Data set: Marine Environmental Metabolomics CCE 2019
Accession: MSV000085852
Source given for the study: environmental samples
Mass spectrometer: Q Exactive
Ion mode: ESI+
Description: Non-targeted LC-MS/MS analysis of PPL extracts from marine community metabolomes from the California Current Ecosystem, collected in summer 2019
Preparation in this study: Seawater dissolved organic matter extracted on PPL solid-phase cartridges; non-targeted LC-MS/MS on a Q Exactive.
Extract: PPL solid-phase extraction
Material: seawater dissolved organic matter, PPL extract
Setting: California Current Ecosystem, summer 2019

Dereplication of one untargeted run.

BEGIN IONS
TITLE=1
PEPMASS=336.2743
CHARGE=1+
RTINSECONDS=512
169.1588 100 C11H21O+
85.0654 54 C5H9O+
89.0603 32
95.0861 29 C7H11+
151.0966 29 C6H15O4+
319.2477 22
151.1482 20 C11H19+
133.0861 19
81.0705 11 C6H9+
109.1016 9 C8H13+
319.1903 8
301.1800 7
319.1537 7
213.1850 6
301.2367 6
172.1118 4
END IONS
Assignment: Likely formula C17H34O5 ([M+NH4]+, ion C17H38NO5+).

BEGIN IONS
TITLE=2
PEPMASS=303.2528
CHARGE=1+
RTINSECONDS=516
89.0603 100
97.1017 76 C7H13+
83.0862 57 C6H11+
151.0965 41 C6H15O4+
285.1488 36
133.0859 32
257.1535 28
243.1376 23
285.1850 22
157.1010 17
111.1171 16 C8H15+
159.1166 15 C12H15+
95.0861 15 C7H11+
145.1010 15 C11H13+
81.0705 14 C6H9+
183.1165 14
239.1430 14
211.1483 13
133.1011 13 C10H13+
197.1318 13
173.0964 12
119.0857 12 C9H11+
END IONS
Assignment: Likely formula C17H34O4 ([M+H]+, ion C17H35O4+).
Candidates for C17H34O4 [M+H]+, with the chance of each: 0.30 2-[2-(2-undec-10-enoxyethoxy)ethoxy]ethanol, C=CCCCCCCCCCOCCOCCOCCO | 0.70 something else

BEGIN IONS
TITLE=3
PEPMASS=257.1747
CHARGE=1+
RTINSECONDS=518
257.1754 100 precursor
175.1482 64 C13H19+ (CH6O4 lost)
95.0860 43 C7H11+
119.0857 39 C9H11+
225.1480 35
193.1588 33 C13H21O+ (CH2O2 + H2O lost)
109.0652 29 C7H9O+
221.1531 26
137.0961 25 C9H13O+
109.1014 25 C8H13+
133.1012 25 C10H13+
93.0704 23 C7H9+
81.0704 21 C6H9+
123.0808 21 C8H11O+
207.1382 21 C13H19O2+ (CH6O2 lost)
121.1016 18 C9H13+
203.1432 17 C14H19O+ (3 H2O lost)
105.0703 16 C8H9+
107.0860 16 C8H11+
239.1630 16
185.1327 16 C14H17+ (H8O4 lost)
91.0548 15 C7H7+
END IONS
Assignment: The ion is C14H25O4+. Class: Fatty Acyls.
